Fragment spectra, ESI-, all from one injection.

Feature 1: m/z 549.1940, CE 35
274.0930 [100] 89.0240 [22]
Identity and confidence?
Composition C22H33N2O14-; not identified further. Estimated probability 0.92. Eluted at 4.4 min.
Annotated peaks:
- m/z 89.0240 C3H5O3-
- m/z 274.0930 C11H16NO7-

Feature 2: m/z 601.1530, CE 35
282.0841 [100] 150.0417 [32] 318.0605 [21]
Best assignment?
Composition C20H26ClN10O10-; not identified further. Another ion of the same compound would help confirm this. Estimated probability 0.97. Eluted at 4.0 min.
Annotated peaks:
- m/z 150.0417 C5H4N5O-

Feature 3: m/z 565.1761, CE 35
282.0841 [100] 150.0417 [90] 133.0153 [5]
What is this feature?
Composition C20H25N10O10-; not identified further. Estimated probability 0.99. Eluted at 4.0 min.
Annotated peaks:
- m/z 150.0417 C5H4N5O-
- m/z 282.0841 C10H12N5O5-

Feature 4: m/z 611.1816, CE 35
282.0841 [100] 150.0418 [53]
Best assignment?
Composition C21H27N10O12-; not identified further. Another ion of the same compound would help confirm this. Estimated probability 0.96. Eluted at 4.0 min.
Annotated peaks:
- m/z 150.0418 C5H4N5O-
- m/z 282.0841 C10H12N5O5-

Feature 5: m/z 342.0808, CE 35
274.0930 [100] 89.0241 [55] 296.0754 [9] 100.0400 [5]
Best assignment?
Composition C12H17NNaO9-; not identified further. Another ion of the same compound would help confirm this. Estimated probability 0.98. Eluted at 4.4 min.
Annotated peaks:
- m/z 89.0241 C3H5O3-
- m/z 100.0400 C4H6NO2-
- m/z 274.0930 C11H16NO7- (CHNaO2 lost)
- m/z 296.0754 C11H15NNaO7- (CH2O2 lost)

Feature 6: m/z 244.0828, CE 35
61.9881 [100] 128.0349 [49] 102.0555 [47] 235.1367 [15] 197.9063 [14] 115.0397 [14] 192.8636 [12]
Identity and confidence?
Composition C10H14NO6-; not identified further. Class: Carboxylic acids and derivatives. Estimated probability 0.99. Eluted at 4.3 min.
Annotated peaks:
- m/z 102.0555 C4H8NO2-
- m/z 115.0397 C5H7O3-
- m/z 128.0349 C5H6NO3-

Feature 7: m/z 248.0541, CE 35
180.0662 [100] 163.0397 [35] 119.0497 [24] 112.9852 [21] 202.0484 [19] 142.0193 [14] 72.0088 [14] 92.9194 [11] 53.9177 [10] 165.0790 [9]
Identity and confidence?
Composition C10H11NNaO5-; not identified further. Class: Carboxylic acids and derivatives. Another ion of the same compound would help confirm this. Estimated probability 0.96. Eluted at 2.4 min.
Annotated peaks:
- m/z 72.0088 C2H2NO2-
- m/z 112.9852 C2H2NaO4-
- m/z 119.0497 C8H7O-
- m/z 163.0397 C9H7O3- (CH4NNaO2 lost)
- m/z 180.0662 C9H10NO3- (CHNaO2 lost)
- m/z 202.0484 C9H9NNaO3- (CH2O2 lost)

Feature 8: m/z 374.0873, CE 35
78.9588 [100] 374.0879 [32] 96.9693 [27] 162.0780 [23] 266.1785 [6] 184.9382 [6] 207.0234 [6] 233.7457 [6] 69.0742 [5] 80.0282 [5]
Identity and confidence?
Ion C12H17N5O7P-, likely [M-H]- of C12H18N5O7P; structure open. Class: Purine nucleotides. Estimated probability 0.98. Eluted at 4.2 min.
Ranked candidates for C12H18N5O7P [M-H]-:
- 0.14 CCNc1ncnc2c1ncn2C1OC(COP(=O)(O)O)C(O)C1O (in silico)
- 0.08 CN(C)c1ncnc2c1ncn2C1OC(CO)C(OP(=O)(O)O)C1O
- 0.07 N(6),N(6)-dimethyl-AMP, CN(C)c1ncnc2c1ncn2C1OC(COP(=O)(O)O)C(O)C1O
- 0.71 something else
Annotated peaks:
- m/z 78.9588 O3P-
- m/z 96.9693 H2O4P-
- m/z 162.0780 C7H8N5-
- m/z 374.0879 precursor

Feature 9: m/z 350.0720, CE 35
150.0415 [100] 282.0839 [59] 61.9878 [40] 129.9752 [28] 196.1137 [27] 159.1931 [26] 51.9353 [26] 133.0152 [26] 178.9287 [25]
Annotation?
Composition C11H13N5NaO7-; not identified further. Another ion of the same compound would help confirm this. Estimated probability 0.97. Eluted at 3.6 min.
Annotated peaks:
- m/z 129.9752 CHNNaO5-
- m/z 282.0839 C10H12N5O5- (CHNaO2 lost)

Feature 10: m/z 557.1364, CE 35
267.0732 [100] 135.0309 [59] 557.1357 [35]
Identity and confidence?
Composition C20H22N8NaO10-; not identified further. Another ion of the same compound would help confirm this. Estimated probability 0.97. Eluted at 3.9 min.
Annotated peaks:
- m/z 135.0309 C5H3N4O-
- m/z 267.0732 C10H11N4O5-
- m/z 557.1357 precursor

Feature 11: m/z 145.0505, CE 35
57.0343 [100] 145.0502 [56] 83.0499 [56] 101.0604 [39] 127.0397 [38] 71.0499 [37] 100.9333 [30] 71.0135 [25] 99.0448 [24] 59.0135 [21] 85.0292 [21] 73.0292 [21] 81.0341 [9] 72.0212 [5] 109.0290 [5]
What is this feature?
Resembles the [M-H]- spectrum of 3-Hydroxyglutaric acid (O=C(O)CC(O)CC(=O)O, m/z 147.0299); the precursor differs by +CH2 -O. Likely C6H10O4, observed as [M-H]-. The scaffold is a hypothesis. Eluted at 3.7 min.
Annotated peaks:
- m/z 57.0343 C3H5O- (C3H4O3 lost)
- m/z 59.0135 C2H3O2- (C4H6O2 lost)
- m/z 83.0499 C5H7O- (CH2O3 lost)
- m/z 85.0292 C4H5O2- (C2H4O2 lost)
- m/z 99.0448 C5H7O2- (CH2O2 lost)
- m/z 101.0604 C5H9O2- (CO2 lost)
- m/z 127.0397 C6H7O3- (H2O lost)
- m/z 145.0502 precursor

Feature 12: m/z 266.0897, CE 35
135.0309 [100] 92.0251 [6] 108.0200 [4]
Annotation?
Ion C10H12N5O4-, likely [M-H]- of C10H13N5O4; structure open. Estimated probability 0.84. Eluted at 3.9 min.
Annotated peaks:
- m/z 92.0251 C4H2N3-
- m/z 108.0200 C4H2N3O-
- m/z 135.0309 C5H3N4O-

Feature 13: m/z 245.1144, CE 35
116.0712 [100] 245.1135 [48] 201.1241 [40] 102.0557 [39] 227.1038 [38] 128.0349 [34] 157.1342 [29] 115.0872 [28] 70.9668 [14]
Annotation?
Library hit: Val-Glu; C10H18N2O5; [M-H]-; CC(C)C(N)C(=O)NC(CCC(=O)O)C(=O)O. Class: Carboxylic acids and derivatives. Eluted at 3.9 min.
Annotated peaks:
- m/z 102.0557 C4H8NO2-
- m/z 115.0872 C5H11N2O-
- m/z 116.0712 C5H10NO2-
- m/z 128.0349 C5H6NO3-
- m/z 157.1342 C8H17N2O- (C2O4 lost)
- m/z 201.1241 C9H17N2O3- (CO2 lost)
- m/z 227.1038 C10H15N2O4- (H2O lost)
- m/z 245.1135 precursor

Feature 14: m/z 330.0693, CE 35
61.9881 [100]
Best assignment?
Formula only (level 4): ion C10H12N5O8-; adduct uncertain. Eluted at 3.9 min.

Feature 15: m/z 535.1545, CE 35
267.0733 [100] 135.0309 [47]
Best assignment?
Composition C20H23N8O10-; not identified further. Class: Purine nucleosides. Estimated probability 0.99. Eluted at 3.9 min.
Annotated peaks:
- m/z 135.0309 C5H3N4O-
- m/z 267.0733 C10H11N4O5-

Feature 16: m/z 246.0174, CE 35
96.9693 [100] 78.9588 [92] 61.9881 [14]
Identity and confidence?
Composition C8H9NO6P-; not identified further. Estimated probability 1.00. Eluted at 2.0 min.
Annotated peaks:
- m/z 78.9588 O3P-
- m/z 96.9693 H2O4P-

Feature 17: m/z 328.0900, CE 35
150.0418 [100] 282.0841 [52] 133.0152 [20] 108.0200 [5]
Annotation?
Composition C11H14N5O7-; not identified further. Class: Purine nucleosides. Estimated probability 1.00. Eluted at 4.0 min.
Annotated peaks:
- m/z 108.0200 C4H2N3O-
- m/z 150.0418 C5H4N5O-
- m/z 282.0841 C10H12N5O5- (CH2O2 lost)

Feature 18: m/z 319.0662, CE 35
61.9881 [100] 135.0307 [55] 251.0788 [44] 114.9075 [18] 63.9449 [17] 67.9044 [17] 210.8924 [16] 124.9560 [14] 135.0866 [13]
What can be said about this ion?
Composition C11H12N4NaO6-; not identified further. Class: Purine nucleosides. Another ion of the same compound would help confirm this. Estimated probability 0.98. Eluted at 4.2 min.
Annotated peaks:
- m/z 251.0788 C10H11N4O4- (CHNaO2 lost)

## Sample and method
Species: Vibrio cholerae
Acquired on: Thermo Fusion Orbitrap
This injection: strain: N16961 background; method: rp neg; material: bacterial cells; factor: mutanat; sample source: Bacterial origin
Project: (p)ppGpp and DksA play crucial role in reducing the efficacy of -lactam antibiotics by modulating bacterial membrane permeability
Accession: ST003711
